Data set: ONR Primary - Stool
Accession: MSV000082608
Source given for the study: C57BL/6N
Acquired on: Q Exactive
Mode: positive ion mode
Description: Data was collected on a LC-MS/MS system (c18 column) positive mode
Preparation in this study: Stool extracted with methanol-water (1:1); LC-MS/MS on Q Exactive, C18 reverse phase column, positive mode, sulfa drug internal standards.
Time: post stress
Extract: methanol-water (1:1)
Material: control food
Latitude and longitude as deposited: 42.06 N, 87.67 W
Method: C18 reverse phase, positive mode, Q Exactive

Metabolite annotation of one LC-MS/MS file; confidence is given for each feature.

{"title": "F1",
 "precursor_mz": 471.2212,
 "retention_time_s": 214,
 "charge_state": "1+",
 "msms": [[471.2189, 99, "precursor"], [325.1540, 7], [324.1526, 88, "C13H23N3NaO5+"], [306.1402, 7], [278.1471, 26, "C12H21N3NaO3+"], [211.0688, 100, "C7H12N2NaO4+"], [177.0534, 6], [165.0631, 5, "C6H10N2NaO2+"], [145.1046, 5], [144.1019, 72, "C7H14NO2+"], [95.0853, 6, "C7H11+"], [86.0964, 18, "C5H12N+"], [84.0808, 13, "C5H10N+"], [70.0653, 10, "C4H8N+"]]}
-> C22H32N4NaO6+; most likely C22H32N4O6 as [M+Na]+. No structure assigned. Estimated probability 0.93.

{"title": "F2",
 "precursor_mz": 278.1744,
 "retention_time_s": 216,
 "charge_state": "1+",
 "msms": [[278.1749, 12, "precursor"], [233.1729, 6], [232.1696, 100, "C15H22NO+ (loss of CH2O2)"], [214.1590, 10, "C15H20N+ (loss of CH2O2 + H2O)"], [120.0808, 15, "C8H10N+"], [119.0730, 4]]}
-> C16H24NO3+; most likely C16H23NO3 as [M+H]+. No structure assigned. Likely class: Carboxylic acids and derivatives. Estimated probability 0.99.
Structure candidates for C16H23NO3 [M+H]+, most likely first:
  CCCCCC(=O)CNC(Cc1ccccc1)C(=O)O (in silico): 0.18
  not listed: 0.82

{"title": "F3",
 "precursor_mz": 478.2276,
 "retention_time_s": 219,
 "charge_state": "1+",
 "msms": [[231.0498, 15, "C9H11O7+"], [195.1378, 71, "C12H19O2+"], [184.0732, 15, "C9H12O4+•"], [177.1273, 22, "C12H17O+"], [145.0494, 19, "C6H9O4+"], [135.1167, 100, "C10H15+"], [127.0389, 58, "C6H7O3+"], [125.0597, 18, "C7H9O2+"], [109.0284, 29, "C6H5O2+"], [105.0182, 53, "C3H5O4+"], [97.0284, 20, "C5H5O2+"], [87.0077, 21, "C3H3O3+"], [85.0285, 64, "C4H5O2+"], [69.0338, 14, "C4H5O+"]]}
-> Ion formula C21H36NO11+; adduct and structure open. Estimated probability 1.00.

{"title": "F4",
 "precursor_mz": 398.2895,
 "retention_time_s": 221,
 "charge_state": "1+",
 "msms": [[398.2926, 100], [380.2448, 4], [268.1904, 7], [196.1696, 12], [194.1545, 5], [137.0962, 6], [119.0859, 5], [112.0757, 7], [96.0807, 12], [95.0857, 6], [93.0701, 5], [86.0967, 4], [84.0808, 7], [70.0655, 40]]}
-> Not annotated.

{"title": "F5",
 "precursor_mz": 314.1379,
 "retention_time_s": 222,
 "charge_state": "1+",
 "msms": [[314.1386, 15, "precursor"], [178.0584, 6], [177.0546, 100, "C10H9O3+"], [145.0283, 29, "C9H5O2+"], [121.0648, 36, "C8H9O+"], [93.0699, 5, "C7H9+"]]}
-> Ion formula C18H20NO4+; adduct and structure open. Likely class: Phenols. Estimated probability 1.00.

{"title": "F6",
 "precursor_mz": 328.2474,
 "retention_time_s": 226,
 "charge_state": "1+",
 "msms": [[328.2484, 100, "precursor"], [310.2370, 73, "C18H32NO3+ (loss of H2O)"], [292.2267, 37, "C18H30NO2+ (loss of 2 H2O)"], [184.1330, 27, "C10H18NO2+"], [172.1328, 30, "C9H18NO2+"], [142.1223, 43, "C8H16NO+"], [125.0959, 26, "C8H13O+"], [117.0544, 26, "C5H9O3+"], [99.0804, 59, "C6H11O+"], [95.0854, 31, "C7H11+"], [86.0964, 31, "C5H12N+"], [81.0700, 58, "C6H9+"], [71.0857, 26, "C5H11+"], [70.0652, 33, "C4H8N+"]]}
-> Ion formula C18H34NO4+; adduct and structure open. Estimated probability 0.99.

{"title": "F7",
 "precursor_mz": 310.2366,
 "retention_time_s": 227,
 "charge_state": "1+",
 "msms": [[310.2369, 100, "precursor"], [293.2306, 4], [292.2264, 58, "C18H30NO2+ (loss of H2O)"], [138.1276, 13], [68.0498, 3], [67.0545, 2]]}
-> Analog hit: FA 18:3;O2 | [M+H]+ | delta -0.9840 | +HN -O. Likely C18H31NO3, observed as [M+H]+. The scaffold is a hypothesis. May be an in-source fragment of F6.

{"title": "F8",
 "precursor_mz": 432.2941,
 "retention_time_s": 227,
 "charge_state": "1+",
 "msms": [[432.2932, 17, "precursor"], [318.1902, 7, "C15H28NO6+"], [288.1796, 6, "C14H26NO5+"], [271.2051, 8, "C19H27O+"], [258.1699, 7, "C13H24NO4+"], [246.1698, 13, "C12H24NO4+"], [216.1599, 6, "C11H22NO3+"], [198.1487, 6, "C11H20NO2+"], [146.0811, 100, "C6H12NO3+"], [128.0705, 29, "C6H10NO2+"], [127.0389, 18, "C6H7O3+"], [98.0598, 5, "C5H8NO+"], [87.0440, 10, "C4H7O2+"], [60.0448, 7, "C2H6NO+"]]}
-> Tentative composition C22H42NO7+. Estimated probability 0.66.

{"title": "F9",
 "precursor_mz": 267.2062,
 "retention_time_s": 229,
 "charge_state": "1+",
 "msms": [[267.2064, 95, "precursor"], [250.1799, 85, "C15H24NO2+ (loss of NH3)"], [223.2161, 15, "C14H27N2+ (loss of CO2)"], [206.1903, 100, "C14H24N+ (loss of CH3NO2)"], [204.1744, 37, "C14H22N+ (loss of CH5NO2)"], [178.0580, 20], [172.1331, 24, "C9H18NO2+ (loss of C6H9N)"], [154.1224, 24, "C9H16NO+"], [140.1434, 18, "C9H18N+"], [138.1276, 49, "C9H16N+"], [136.1120, 60, "C9H14N+"], [134.0962, 15, "C9H12N+"], [86.0965, 75, "C5H12N+"], [84.0808, 77, "C5H10N+"]]}
-> Ion formula C15H27N2O2+; adduct and structure open. Estimated probability 0.94.

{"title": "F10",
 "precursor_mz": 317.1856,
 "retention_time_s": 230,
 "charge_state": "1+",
 "msms": [[317.1824, 4, "precursor"], [271.1803, 10, "C17H23N2O+ (loss of CH2O2)"], [189.0738, 6], [188.0704, 100, "C11H10NO2+"], [186.1123, 5, "C9H16NO3+"], [146.0599, 77, "C9H8NO+"], [144.0806, 10, "C10H10N+"], [140.1069, 5, "C8H14NO+"], [132.0807, 31, "C9H10N+"], [118.0650, 6, "C8H8N+"]]}
-> C18H25N2O3+; most likely C18H24N2O3 as [M+H]+. No structure assigned. Estimated probability 1.00.

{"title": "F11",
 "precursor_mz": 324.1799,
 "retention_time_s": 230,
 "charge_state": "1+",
 "msms": [[324.1802, 100, "precursor"], [306.1693, 14, "C17H24NO4+ (loss of H2O)"], [278.1745, 40, "C16H24NO3+ (loss of CH2O2)"], [260.1640, 12, "C16H22NO2+ (loss of CH2O2 + H2O)"], [168.0654, 17, "C8H10NO3+"], [155.1066, 7, "C9H15O2+"], [142.0862, 17, "C7H12NO2+"], [140.0704, 10, "C7H10NO2+"], [137.0960, 29, "C9H13O+"], [119.0854, 13, "C9H11+"], [109.1011, 14, "C8H13+"], [96.0807, 12, "C6H10N+"], [95.0854, 24, "C7H11+"], [93.0699, 9, "C7H9+"]]}
-> C17H26NO5+; most likely C17H25NO5 as [M+H]+. No structure assigned. Estimated probability 0.78.

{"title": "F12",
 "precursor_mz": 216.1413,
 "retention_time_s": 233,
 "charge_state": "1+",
 "msms": [[216.1416, 100, "precursor"], [173.1320, 16], [171.1168, 18], [159.1167, 27], [152.1432, 50, "C10H18N+ (loss of CH4OS)"], [145.1011, 29], [109.1012, 24, "C8H13+"], [107.0855, 31, "C8H11+"], [105.0697, 18, "C8H9+"], [95.0852, 22, "C7H11+"], [93.0698, 27, "C7H9+"], [91.0542, 16, "C7H7+"], [81.0699, 20, "C6H9+"], [62.0604, 38, "C2H8NO+"]]}
-> C11H22NOS+; most likely C11H21NOS as [M+H]+. No structure assigned. Estimated probability 0.92.

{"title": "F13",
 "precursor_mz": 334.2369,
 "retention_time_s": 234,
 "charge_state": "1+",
 "msms": [[334.2372, 100, "precursor"], [290.2110, 9, "C18H28NO2+ (loss of C2H4O)"], [288.1677, 2], [272.2005, 2, "C18H26NO+ (loss of C2H6O2)"], [249.1955, 2], [199.1328, 2, "C11H19O3+"], [190.0496, 4], [163.0582, 2], [162.0549, 36, "C9H8NO2+"], [109.0284, 3, "C6H5O2+"], [107.0853, 2, "C8H11+"], [84.0808, 2, "C5H10N+"], [69.0337, 2, "C4H5O+"]]}
-> Ion formula C20H32NO3+; adduct and structure open. Estimated probability 0.99.

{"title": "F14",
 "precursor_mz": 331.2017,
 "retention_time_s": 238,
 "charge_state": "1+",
 "msms": [[315.0488, 11], [285.1959, 16, "C18H25N2O+ (loss of CH2O2)"], [247.0960, 10], [217.0976, 24, "C12H13N2O2+"], [216.1594, 11, "C11H22NO3+"], [200.1282, 14, "C10H18NO3+"], [188.0704, 100, "C11H10NO2+"], [173.1174, 20, "C9H17O3+"], [146.0600, 57, "C9H8NO+"], [144.1383, 20, "C8H18NO+"], [144.0807, 73, "C10H10N+"], [132.0806, 44, "C9H10N+"], [109.1011, 11, "C8H13+"], [95.0853, 14, "C7H11+"]]}
-> Tentative composition C19H27N2O3+. Estimated probability 0.70.

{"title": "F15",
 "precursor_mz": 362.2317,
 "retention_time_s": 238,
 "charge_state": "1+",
 "msms": [[362.2323, 34, "precursor"], [344.2217, 9, "C21H30NO3+ (loss of H2O)"], [276.1957, 5, "C17H26NO2+ (loss of C4H6O2)"], [232.1416, 8], [231.1378, 100, "C15H19O2+"], [213.1272, 14, "C15H17O+"], [203.1428, 7, "C14H19O+"], [185.1321, 12, "C14H17+"], [185.0960, 9, "C13H13O+"], [159.0806, 5, "C11H11O+"], [143.0852, 6, "C11H11+"], [131.0854, 12, "C10H11+"], [119.0854, 6, "C9H11+"], [86.0964, 17, "C5H12N+"]]}
-> C21H32NO4+; most likely C21H31NO4 as [M+H]+. No structure assigned. Estimated probability 0.78.

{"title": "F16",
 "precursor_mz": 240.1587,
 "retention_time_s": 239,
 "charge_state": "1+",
 "msms": [[240.1591, 100, "precursor"], [194.1538, 31, "C12H20NO+ (loss of CH2O2)"], [142.0862, 70, "C7H12NO2+ (loss of C6H10O)"], [114.0912, 4, "C6H12NO+"], [99.0803, 9, "C6H11O+"], [96.0807, 8, "C6H10N+"], [71.0858, 13, "C5H11+"], [70.0654, 6, "C4H8N+"]]}
-> C13H22NO3+; most likely C13H21NO3 as [M+H]+. No structure assigned. Estimated probability 0.71.

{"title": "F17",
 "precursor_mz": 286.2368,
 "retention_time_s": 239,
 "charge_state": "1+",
 "msms": [[286.2372, 100, "precursor"], [268.2266, 72, "C16H30NO2+ (loss of H2O)"], [250.2162, 29, "C16H28NO+ (loss of 2 H2O)"], [135.1168, 7, "C10H15+"], [121.1009, 10, "C9H13+"], [113.0957, 6, "C7H13O+"], [109.1010, 10, "C8H13+"], [99.0803, 15, "C6H11O+"], [95.0854, 14, "C7H11+"], [93.0698, 8, "C7H9+"], [81.0699, 17, "C6H9+"], [71.0858, 11, "C5H11+"], [69.0702, 7, "C5H9+"], [67.0545, 9, "C5H7+"]]}
-> Ion formula C16H32NO3+; adduct and structure open. Estimated probability 0.99.

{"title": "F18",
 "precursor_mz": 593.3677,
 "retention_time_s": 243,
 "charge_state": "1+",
 "msms": [[431.3150, 16, "C27H43O4+"], [413.3044, 25, "C27H41O3+"], [271.2051, 91, "C19H27O+"], [253.1947, 100, "C19H25+"], [171.1167, 10, "C13H15+"], [159.1167, 16, "C12H15+"], [157.1011, 39, "C12H13+"], [147.1167, 18, "C11H15+"], [133.1010, 11, "C10H13+"], [121.1010, 16, "C9H13+"], [109.1011, 14, "C8H13+"], [107.0854, 11, "C8H11+"], [85.0648, 12, "C5H9O+"], [85.0284, 27, "C4H5O2+"]]}
-> C33H53O9+; most likely C33H52O9 as [M+H]+. No structure assigned. Likely class: Steroids and steroid derivatives. Estimated probability 0.99.

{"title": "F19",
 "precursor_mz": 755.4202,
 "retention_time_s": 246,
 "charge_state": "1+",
 "msms": [[271.2052, 38, "C19H27O+"], [253.1948, 100, "C19H25+"], [159.1168, 14, "C12H15+"], [157.1011, 34, "C12H13+"], [147.1167, 16, "C11H15+"], [145.0494, 30, "C6H9O4+"], [133.1010, 10, "C10H13+"], [127.0389, 26, "C6H7O3+"], [121.1012, 11, "C9H13+"], [109.1011, 10, "C8H13+"], [97.0284, 21, "C5H5O2+"], [85.0648, 9, "C5H9O+"], [85.0285, 71, "C4H5O2+"], [69.0337, 10, "C4H5O+"]]}
-> C39H63O14+; most likely C39H62O14 as [M+H]+. No structure assigned. Estimated probability 0.98.

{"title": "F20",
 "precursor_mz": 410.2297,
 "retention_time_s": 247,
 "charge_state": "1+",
 "msms": [[410.2332, 26, "precursor"], [235.1433, 10], [184.0732, 96, "C5H15NO4P+"], [177.0545, 34, "C10H9O3+"], [147.0438, 14, "C9H7O2+"], [116.0705, 12, "C5H10NO2+"], [109.1009, 8, "C8H13+"], [107.0854, 7, "C8H11+"], [104.1069, 100, "C5H14NO+"], [95.0853, 15, "C7H11+"], [86.0965, 21, "C5H12N+"], [81.0698, 9, "C6H9+"], [72.0810, 7, "C4H10N+"], [70.0654, 25, "C4H8N+"]]}
-> Lipid: LPC 10:1 (C18H36NO7P, [M+H]+). Double-bond position and branching are not determined.
